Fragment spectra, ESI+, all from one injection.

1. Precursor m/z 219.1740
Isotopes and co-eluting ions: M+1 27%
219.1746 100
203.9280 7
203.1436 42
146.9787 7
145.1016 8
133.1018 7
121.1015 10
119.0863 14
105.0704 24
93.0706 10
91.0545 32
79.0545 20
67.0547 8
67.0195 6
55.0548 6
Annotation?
Composition C15H23O+; not identified further. RT = 3.8 min Collision energy 53.
Peaks:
- m/z 219.1746 C15H23O+ precursor
- m/z 203.1436 C14H19O+ loss of CH4
- m/z 145.1016 C11H13+ loss of C4H10O
- m/z 133.1018 C10H13+ loss of C5H10O
- m/z 121.1015 C9H13+ loss of C6H10O
- m/z 119.0863 C9H11+ loss of C6H12O
- m/z 105.0704 C8H9+ loss of C7H14O
- m/z 93.0706 C7H9+ loss of C8H14O
- m/z 91.0545 C7H7+ loss of C8H16O
- m/z 79.0545 C6H7+ loss of C9H16O
- m/z 67.0547 C5H7+ loss of C10H16O
- m/z 55.0548 C4H7+ loss of C11H16O

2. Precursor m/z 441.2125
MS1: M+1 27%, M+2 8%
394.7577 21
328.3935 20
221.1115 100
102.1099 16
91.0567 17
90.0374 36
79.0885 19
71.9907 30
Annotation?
Composition C24H33N4S2+; not identified further. RT = 3.8 min Collision energy 53.
Peaks:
- m/z 221.1115 C12H17N2S+
- m/z 90.0374 C3H8NS+
- m/z 71.9907 C2H2NS+

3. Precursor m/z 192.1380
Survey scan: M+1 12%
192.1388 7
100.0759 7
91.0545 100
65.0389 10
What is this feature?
Composition C12H18NO+; not identified further. Class: Benzene and substituted derivatives. RT = 4.1 min Collision energy 53.
Peaks:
- m/z 192.1388 C12H18NO+ precursor
- m/z 100.0759 C5H10NO+ loss of C7H8
- m/z 91.0545 C7H7+ loss of C5H11NO
- m/z 65.0389 C5H5+ loss of C7H13NO

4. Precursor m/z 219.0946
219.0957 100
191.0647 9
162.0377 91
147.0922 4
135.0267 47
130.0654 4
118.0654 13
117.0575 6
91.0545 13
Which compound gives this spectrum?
Likely formula C12H14N2S ([M+H]+, ion C12H15N2S+). RT = 4.1 min Collision energy 53.
Peaks:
- m/z 219.0957 C12H15N2S+ precursor
- m/z 191.0647 C10H11N2S+ loss of C2H4
- m/z 162.0377 C9H8NS+ loss of C3H7N
- m/z 147.0922 C9H11N2+ loss of C3H4S
- m/z 135.0267 C8H7S+ loss of C4H8N2
- m/z 130.0654 C9H8N+ loss of C3H7NS
- m/z 118.0654 C8H8N+ loss of C4H7NS
- m/z 91.0545 C7H7+ loss of C5H8N2S

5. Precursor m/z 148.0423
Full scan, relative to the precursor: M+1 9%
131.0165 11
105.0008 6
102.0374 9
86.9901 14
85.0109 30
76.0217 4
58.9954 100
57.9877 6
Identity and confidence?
Composition C5H10NO2S+; not identified further. RT = 4.2 min Collision energy 53.
Peaks:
- m/z 131.0165 C5H7O2S+ loss of NH3
- m/z 105.0008 C3H5O2S+ loss of C2H5N
- m/z 102.0374 C4H8NS+ loss of CH2O2
- m/z 86.9901 C3H3OS+ loss of C2H7NO
- m/z 85.0109 C4H5S+ loss of CH5NO2
- m/z 76.0217 C2H6NS+ loss of C3H4O2
- m/z 58.9954 C2H3S+ loss of C3H7NO2

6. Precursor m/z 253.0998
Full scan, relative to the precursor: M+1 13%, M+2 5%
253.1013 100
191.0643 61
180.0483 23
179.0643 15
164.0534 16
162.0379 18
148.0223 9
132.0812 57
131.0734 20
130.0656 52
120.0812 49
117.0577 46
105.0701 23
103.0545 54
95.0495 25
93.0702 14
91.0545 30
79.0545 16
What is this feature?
Likely formula C12H16N2O2S ([M+H]+, ion C12H17N2O2S+). RT = 4.2 min Collision energy 53.
Peaks:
- m/z 253.1013 C12H17N2O2S+ precursor
- m/z 191.0643 C10H11N2S+ loss of C2H6O2
- m/z 180.0483 C9H10NOS+ loss of C3H7NO
- m/z 179.0643 C9H11N2S+ loss of C3H6O2
- m/z 164.0534 C9H10NS+ loss of C3H7NO2
- m/z 162.0379 C9H8NS+ loss of C3H9NO2
- m/z 148.0223 C8H6NS+ loss of C4H11NO2
- m/z 132.0812 C9H10N+ loss of C3H7NO2S
- m/z 131.0734 C9H9N+•
- m/z 130.0656 C9H8N+ loss of C3H9NO2S
- m/z 120.0812 C8H10N+ loss of C4H7NO2S
- m/z 117.0577 C8H7N+•
- m/z 105.0701 C8H9+ loss of C4H8N2O2S
- m/z 103.0545 C8H7+ loss of C4H10N2O2S
- m/z 95.0495 C6H7O+ loss of C6H10N2OS
- m/z 93.0702 C7H9+ loss of C5H8N2O2S
- m/z 91.0545 C7H7+ loss of C5H10N2O2S
- m/z 79.0545 C6H7+ loss of C6H10N2O2S

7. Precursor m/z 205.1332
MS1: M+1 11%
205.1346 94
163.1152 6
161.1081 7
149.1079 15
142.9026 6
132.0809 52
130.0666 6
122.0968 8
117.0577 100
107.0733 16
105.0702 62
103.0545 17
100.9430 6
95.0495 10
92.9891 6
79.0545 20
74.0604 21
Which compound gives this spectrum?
Likely formula C12H16N2O ([M+H]+, ion C12H17N2O+). RT = 4.3 min Collision energy 53.
Peaks:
- m/z 205.1346 C12H17N2O+ precursor
- m/z 161.1081 C10H13N2+ loss of C2H4O
- m/z 149.1079 C9H13N2+ loss of C3H4O
- m/z 132.0809 C9H10N+ loss of C3H7NO
- m/z 122.0968 C8H12N+ loss of C4H5NO
- m/z 117.0577 C8H7N+•
- m/z 105.0702 C8H9+ loss of C4H8N2O
- m/z 103.0545 C8H7+ loss of C4H10N2O
- m/z 95.0495 C6H7O+ loss of C6H10N2
- m/z 79.0545 C6H7+ loss of C6H10N2O
- m/z 74.0604 C3H8NO+ loss of C9H9N

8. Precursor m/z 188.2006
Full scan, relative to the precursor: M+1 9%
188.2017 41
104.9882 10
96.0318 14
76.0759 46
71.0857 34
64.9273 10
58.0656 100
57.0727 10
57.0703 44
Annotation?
Likely formula C11H25NO ([M+H]+, ion C11H26NO+). RT = 4.4 min Collision energy 53.
Peaks:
- m/z 188.2017 C11H26NO+ precursor
- m/z 76.0759 C3H10NO+ loss of C8H16
- m/z 71.0857 C5H11+ loss of C6H15NO
- m/z 58.0656 C3H8N+ loss of C8H18O
- m/z 57.0703 C4H9+ loss of C7H17NO

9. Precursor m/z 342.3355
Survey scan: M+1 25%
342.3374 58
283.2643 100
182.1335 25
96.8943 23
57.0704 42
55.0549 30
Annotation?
Composition C21H44NO2+; not identified further. RT = 4.4 min Collision energy 53.
Chance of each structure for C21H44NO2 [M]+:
- hexadecanoylcholine, CCCCCCCCCCCCCCCC(=O)OCC[N+](C)(C)C: 0.24
- none of these: 0.76
Peaks:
- m/z 342.3374 C21H44NO2+ precursor
- m/z 283.2643 C18H35O2+ loss of C3H9N
- m/z 57.0704 C4H9+
- m/z 55.0549 C4H7+

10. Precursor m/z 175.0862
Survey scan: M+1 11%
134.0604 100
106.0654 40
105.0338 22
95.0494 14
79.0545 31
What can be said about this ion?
Composition C10H11N2O+; not identified further. RT = 4.5 min Collision energy 53.
Peaks:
- m/z 134.0604 C8H8NO+ loss of C2H3N
- m/z 106.0654 C7H8N+ loss of C3H3NO
- m/z 105.0338 C7H5O+ loss of C3H6N2
- m/z 95.0494 C6H7O+ loss of C4H4N2
- m/z 79.0545 C6H7+ loss of C4H4N2O

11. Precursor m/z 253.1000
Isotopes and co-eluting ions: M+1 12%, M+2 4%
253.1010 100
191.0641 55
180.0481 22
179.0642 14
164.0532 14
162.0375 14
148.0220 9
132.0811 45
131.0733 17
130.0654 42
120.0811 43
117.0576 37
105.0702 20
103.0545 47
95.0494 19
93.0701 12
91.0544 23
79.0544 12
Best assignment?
Likely formula C12H16N2O2S ([M+H]+, ion C12H17N2O2S+). RT = 4.6 min Collision energy 53.
Peaks:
- m/z 253.1010 C12H17N2O2S+ precursor
- m/z 191.0641 C10H11N2S+ loss of C2H6O2
- m/z 180.0481 C9H10NOS+ loss of C3H7NO
- m/z 179.0642 C9H11N2S+ loss of C3H6O2
- m/z 164.0532 C9H10NS+ loss of C3H7NO2
- m/z 162.0375 C9H8NS+ loss of C3H9NO2
- m/z 148.0220 C8H6NS+ loss of C4H11NO2
- m/z 132.0811 C9H10N+ loss of C3H7NO2S
- m/z 131.0733 C9H9N+•
- m/z 130.0654 C9H8N+ loss of C3H9NO2S
- m/z 120.0811 C8H10N+ loss of C4H7NO2S
- m/z 117.0576 C8H7N+•
- m/z 105.0702 C8H9+ loss of C4H8N2O2S
- m/z 103.0545 C8H7+ loss of C4H10N2O2S
- m/z 95.0494 C6H7O+ loss of C6H10N2OS
- m/z 93.0701 C7H9+ loss of C5H8N2O2S
- m/z 91.0544 C7H7+ loss of C5H10N2O2S
- m/z 79.0544 C6H7+ loss of C6H10N2O2S

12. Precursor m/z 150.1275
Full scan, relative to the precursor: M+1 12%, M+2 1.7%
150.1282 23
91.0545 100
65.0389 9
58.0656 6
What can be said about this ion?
Composition C10H16N+; not identified further. RT = 4.6 min Collision energy 53.
Peaks:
- m/z 150.1282 C10H16N+ precursor
- m/z 91.0545 C7H7+ loss of C3H9N
- m/z 65.0389 C5H5+ loss of C5H11N
- m/z 58.0656 C3H8N+ loss of C7H8

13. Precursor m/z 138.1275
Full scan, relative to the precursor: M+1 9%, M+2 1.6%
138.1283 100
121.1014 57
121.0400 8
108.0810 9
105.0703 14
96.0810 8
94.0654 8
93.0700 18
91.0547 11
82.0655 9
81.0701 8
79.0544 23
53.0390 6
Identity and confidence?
Likely formula C9H15N ([M+H]+, ion C9H16N+). RT = 4.6 min Collision energy 53.
Peaks:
- m/z 138.1283 C9H16N+ precursor
- m/z 121.1014 C9H13+ loss of NH3
- m/z 108.0810 C7H10N+ loss of C2H6
- m/z 96.0810 C6H10N+ loss of C3H6
- m/z 94.0654 C6H8N+ loss of C3H8
- m/z 93.0700 C7H9+ loss of C2H7N
- m/z 82.0655 C5H8N+ loss of C4H8
- m/z 81.0701 C6H9+ loss of C3H7N
- m/z 79.0544 C6H7+ loss of C3H9N
- m/z 53.0390 C4H5+ loss of C5H11N

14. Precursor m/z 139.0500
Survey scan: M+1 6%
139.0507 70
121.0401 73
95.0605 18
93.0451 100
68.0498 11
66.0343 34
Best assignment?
Neutral formula C6H6N2O2 ([M+H]+); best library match Urocanic acid, SMILES O=C(O)C=Cc1cnc[nH]1. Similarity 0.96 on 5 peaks. RT = 4.7 min Collision energy 53.
Peaks:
- m/z 139.0507 C6H7N2O2+ precursor
- m/z 121.0401 C6H5N2O+ loss of H2O
- m/z 95.0605 C5H7N2+ loss of CO2
- m/z 93.0451 C5H5N2+ loss of CH2O2
- m/z 68.0498 C4H6N+ loss of C2HNO2
- m/z 66.0343 C4H4N+ loss of C2H3NO2

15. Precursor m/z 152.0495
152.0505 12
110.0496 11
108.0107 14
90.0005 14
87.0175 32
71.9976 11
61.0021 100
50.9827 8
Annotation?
Unknown. RT = 4.7 min Collision energy 53.

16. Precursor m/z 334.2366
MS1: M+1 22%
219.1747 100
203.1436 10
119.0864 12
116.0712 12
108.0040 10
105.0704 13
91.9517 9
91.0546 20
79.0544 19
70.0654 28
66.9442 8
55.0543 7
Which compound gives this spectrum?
Likely formula C20H31NO3 ([M+H]+, ion C20H32NO3+). RT = 4.8 min Collision energy 53.
Chance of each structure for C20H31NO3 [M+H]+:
- CC(C)(C)c1cc(CN2CCCC2C(=O)O)cc(C(C)(C)C)c1O (in silico): 0.19
- none of these: 0.81
Peaks:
- m/z 219.1747 C15H23O+ loss of C5H9NO2
- m/z 203.1436 C14H19O+ loss of C6H13NO2
- m/z 119.0864 C9H11+
- m/z 116.0712 C5H10NO2+
- m/z 105.0704 C8H9+
- m/z 91.0546 C7H7+
- m/z 79.0544 C6H7+
- m/z 70.0654 C4H8N+
- m/z 55.0543 C4H7+

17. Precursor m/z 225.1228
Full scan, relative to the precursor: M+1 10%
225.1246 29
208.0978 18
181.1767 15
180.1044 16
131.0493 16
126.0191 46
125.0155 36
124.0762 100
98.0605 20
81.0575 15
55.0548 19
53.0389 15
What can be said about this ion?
Composition C11H17N2O3+; not identified further. RT = 4.9 min Collision energy 53.
Peaks:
- m/z 225.1246 C11H17N2O3+ precursor
- m/z 208.0978 C11H14NO3+ loss of NH3
- m/z 131.0493 C9H7O+ loss of C2H10N2O2
- m/z 126.0191 C5H4NO3+ loss of C6H13N
- m/z 124.0762 C7H10NO+ loss of C4H7NO2
- m/z 98.0605 C5H8NO+ loss of C6H9NO2
- m/z 55.0548 C4H7+ loss of C7H10N2O3
- m/z 53.0389 C4H5+ loss of C7H12N2O3

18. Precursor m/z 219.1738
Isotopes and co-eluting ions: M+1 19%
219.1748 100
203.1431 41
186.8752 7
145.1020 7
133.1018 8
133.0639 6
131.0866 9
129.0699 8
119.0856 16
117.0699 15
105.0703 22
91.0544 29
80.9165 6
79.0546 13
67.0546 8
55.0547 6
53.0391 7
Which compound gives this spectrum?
Composition C15H23O+; not identified further. RT = 4.9 min Collision energy 53.
Peaks:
- m/z 219.1748 C15H23O+ precursor
- m/z 203.1431 C14H19O+ loss of CH4
- m/z 145.1020 C11H13+ loss of C4H10O
- m/z 133.1018 C10H13+ loss of C5H10O
- m/z 131.0866 C10H11+ loss of C5H12O
- m/z 119.0856 C9H11+ loss of C6H12O
- m/z 117.0699 C9H9+ loss of C6H14O
- m/z 105.0703 C8H9+ loss of C7H14O
- m/z 91.0544 C7H7+ loss of C8H16O
- m/z 79.0546 C6H7+ loss of C9H16O
- m/z 67.0546 C5H7+ loss of C10H16O
- m/z 55.0547 C4H7+ loss of C11H16O
- m/z 53.0391 C4H5+ loss of C11H18O

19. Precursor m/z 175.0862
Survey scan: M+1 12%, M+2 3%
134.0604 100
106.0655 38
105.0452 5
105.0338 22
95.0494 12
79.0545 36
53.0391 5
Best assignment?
Composition C10H11N2O+; not identified further. RT = 4.9 min Collision energy 53.
Peaks:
- m/z 134.0604 C8H8NO+ loss of C2H3N
- m/z 106.0655 C7H8N+ loss of C3H3NO
- m/z 105.0452 C6H5N2+ loss of C4H6O
- m/z 105.0338 C7H5O+ loss of C3H6N2
- m/z 95.0494 C6H7O+ loss of C4H4N2
- m/z 79.0545 C6H7+ loss of C4H4N2O
- m/z 53.0391 C4H5+ loss of C6H6N2O

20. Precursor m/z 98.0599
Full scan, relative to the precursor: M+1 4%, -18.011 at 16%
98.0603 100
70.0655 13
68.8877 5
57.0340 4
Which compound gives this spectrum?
Composition C5H8NO+; not identified further. RT = 4.9 min Collision energy 53.
Peaks:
- m/z 98.0603 C5H8NO+ precursor
- m/z 70.0655 C4H8N+ loss of CO
- m/z 57.0340 C3H5O+ loss of C2H3N

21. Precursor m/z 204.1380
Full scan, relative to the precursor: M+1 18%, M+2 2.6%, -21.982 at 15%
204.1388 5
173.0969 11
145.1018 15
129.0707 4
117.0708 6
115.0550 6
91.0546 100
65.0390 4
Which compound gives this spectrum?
Composition C13H18NO+; not identified further. RT = 5.0 min Collision energy 53.
Peaks:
- m/z 204.1388 C13H18NO+ precursor
- m/z 173.0969 C12H13O+ loss of CH5N
- m/z 145.1018 C11H13+ loss of C2H5NO
- m/z 129.0707 C10H9+ loss of C3H9NO
- m/z 117.0708 C9H9+ loss of C4H9NO
- m/z 115.0550 C9H7+ loss of C4H11NO
- m/z 91.0546 C7H7+ loss of C6H11NO
- m/z 65.0390 C5H5+ loss of C8H13NO

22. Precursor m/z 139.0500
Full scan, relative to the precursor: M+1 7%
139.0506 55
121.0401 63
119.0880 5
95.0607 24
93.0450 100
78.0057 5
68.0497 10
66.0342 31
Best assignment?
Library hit: Urocanic acid; C6H6N2O2; [M+H]+; O=C(O)C=Cc1cnc[nH]1. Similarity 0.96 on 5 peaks. RT = 5.0 min Collision energy 53.
Peaks:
- m/z 139.0506 C6H7N2O2+ precursor
- m/z 121.0401 C6H5N2O+ loss of H2O
- m/z 95.0607 C5H7N2+ loss of CO2
- m/z 93.0450 C5H5N2+ loss of CH2O2
- m/z 68.0497 C4H6N+ loss of C2HNO2
- m/z 66.0342 C4H4N+ loss of C2H3NO2

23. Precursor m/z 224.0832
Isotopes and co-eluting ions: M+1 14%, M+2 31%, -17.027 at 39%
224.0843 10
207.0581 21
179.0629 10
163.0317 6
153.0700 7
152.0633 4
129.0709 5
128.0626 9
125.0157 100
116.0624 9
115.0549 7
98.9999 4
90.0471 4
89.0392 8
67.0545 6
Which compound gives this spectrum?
Composition C12H15ClNO+; not identified further. Class: Benzene and substituted derivatives. RT = 5.1 min Collision energy 53.
Peaks:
- m/z 224.0843 C12H15ClNO+ precursor
- m/z 207.0581 C12H12ClO+ loss of NH3
- m/z 179.0629 C11H12Cl+ loss of CH3NO
- m/z 163.0317 C10H8Cl+ loss of C2H7NO
- m/z 129.0709 C10H9+ loss of C2H6ClNO
- m/z 125.0157 C7H6Cl+ loss of C5H9NO
- m/z 115.0549 C9H7+ loss of C3H8ClNO
- m/z 98.9999 C5H4Cl+ loss of C7H11NO
- m/z 89.0392 C7H5+ loss of C5H10ClNO
- m/z 67.0545 C5H7+ loss of C7H8ClNO

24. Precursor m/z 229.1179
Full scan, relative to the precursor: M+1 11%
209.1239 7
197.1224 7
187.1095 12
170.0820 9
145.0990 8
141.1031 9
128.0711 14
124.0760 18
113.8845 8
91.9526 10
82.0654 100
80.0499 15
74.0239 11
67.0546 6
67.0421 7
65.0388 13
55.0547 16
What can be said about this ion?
Composition C10H17N2O4+; not identified further. RT = 5.2 min Collision energy 53.
Peaks:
- m/z 170.0820 C8H12NO3+ loss of C2H5NO
- m/z 141.1031 C7H13N2O+ loss of C3H4O3
- m/z 128.0711 C6H10NO2+ loss of C4H7NO2
- m/z 124.0760 C7H10NO+ loss of C3H7NO3
- m/z 82.0654 C5H8N+ loss of C5H9NO4
- m/z 80.0499 C5H6N+ loss of C5H11NO4
- m/z 74.0239 C2H4NO2+ loss of C8H13NO2
- m/z 67.0546 C5H7+ loss of C5H10N2O4
- m/z 65.0388 C5H5+ loss of C5H12N2O4
- m/z 55.0547 C4H7+ loss of C6H10N2O4

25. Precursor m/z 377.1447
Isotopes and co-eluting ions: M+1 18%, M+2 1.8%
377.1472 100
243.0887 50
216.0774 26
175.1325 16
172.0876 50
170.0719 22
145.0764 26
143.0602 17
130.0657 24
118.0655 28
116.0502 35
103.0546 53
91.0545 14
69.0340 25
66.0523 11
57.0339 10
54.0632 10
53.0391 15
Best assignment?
C17H20N4O6, [M+H]+: Riboflavin or an isomer (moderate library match). Cc1cc2nc3c(=O)[nH]c(=O)nc-3n(CC(O)C(O)C(O)CO)c2cc1C. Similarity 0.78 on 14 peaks. RT = 5.2 min Collision energy 53.
Peaks:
- m/z 377.1472 C17H21N4O6+ precursor
- m/z 243.0887 C12H11N4O2+ loss of C5H10O4
- m/z 216.0774 C11H10N3O2+ loss of C6H11NO4
- m/z 172.0876 C10H10N3+
- m/z 170.0719 C10H8N3+
- m/z 145.0764 C9H9N2+
- m/z 143.0602 C9H7N2+
- m/z 130.0657 C9H8N+
- m/z 118.0655 C8H8N+
- m/z 116.0502 C8H6N+
- m/z 103.0546 C8H7+
- m/z 91.0545 C7H7+
- m/z 69.0340 C4H5O+
- m/z 57.0339 C3H5O+
- m/z 53.0391 C4H5+

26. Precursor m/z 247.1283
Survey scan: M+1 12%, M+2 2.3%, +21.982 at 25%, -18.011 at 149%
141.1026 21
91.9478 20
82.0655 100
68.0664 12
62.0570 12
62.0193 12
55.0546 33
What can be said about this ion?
Likely formula C10H18N2O5 ([M+H]+, ion C10H19N2O5+). RT = 5.2 min Collision energy 53.
Peaks:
- m/z 141.1026 C7H13N2O+ loss of C3H6O4
- m/z 82.0655 C5H8N+ loss of C5H11NO5
- m/z 55.0546 C4H7+ loss of C6H12N2O5

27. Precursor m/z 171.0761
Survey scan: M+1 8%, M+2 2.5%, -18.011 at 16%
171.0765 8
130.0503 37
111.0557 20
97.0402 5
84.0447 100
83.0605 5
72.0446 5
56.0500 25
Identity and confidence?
Composition C7H11N2O3+; not identified further. RT = 5.2 min Collision energy 53.
Peaks:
- m/z 171.0765 C7H11N2O3+ precursor
- m/z 130.0503 C5H8NO3+ loss of C2H3N
- m/z 111.0557 C5H7N2O+ loss of C2H4O2
- m/z 97.0402 C4H5N2O+ loss of C3H6O2
- m/z 84.0447 C4H6NO+ loss of C3H5NO2
- m/z 83.0605 C4H7N2+ loss of C3H4O3
- m/z 72.0446 C3H6NO+ loss of C4H5NO2
- m/z 56.0500 C3H6N+ loss of C4H5NO3

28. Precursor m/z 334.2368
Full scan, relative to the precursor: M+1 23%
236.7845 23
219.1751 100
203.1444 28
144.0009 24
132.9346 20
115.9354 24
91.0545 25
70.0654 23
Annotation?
Composition C20H32NO3+; not identified further. RT = 5.2 min Collision energy 53.
Chance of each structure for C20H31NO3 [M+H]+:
- carbetapentane, CCN(CC)CCOCCOC(=O)C1(c2ccccc2)CCCC1: 0.18
- none of these: 0.82
Peaks:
- m/z 219.1751 C15H23O+ loss of C5H9NO2
- m/z 203.1444 C14H19O+ loss of C6H13NO2
- m/z 91.0545 C7H7+
- m/z 70.0654 C4H8N+

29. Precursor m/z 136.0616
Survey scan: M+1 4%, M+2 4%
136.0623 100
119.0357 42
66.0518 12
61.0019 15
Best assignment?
Composition C5H6N5+; not identified further. RT = 5.2 min Collision energy 53.
Peaks:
- m/z 136.0623 C5H6N5+ precursor
- m/z 119.0357 C5H3N4+ loss of NH3

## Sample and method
Organism or sample type: Rattus norvegicus
Instrument: Thermo Q Exactive Orbitrap
Preparation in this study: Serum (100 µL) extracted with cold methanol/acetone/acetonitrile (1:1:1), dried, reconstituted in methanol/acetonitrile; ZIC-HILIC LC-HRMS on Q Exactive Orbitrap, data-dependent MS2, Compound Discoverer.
Treatment: vehicle (saline)
Time: 3 weeks treatment
Material: serum
Health: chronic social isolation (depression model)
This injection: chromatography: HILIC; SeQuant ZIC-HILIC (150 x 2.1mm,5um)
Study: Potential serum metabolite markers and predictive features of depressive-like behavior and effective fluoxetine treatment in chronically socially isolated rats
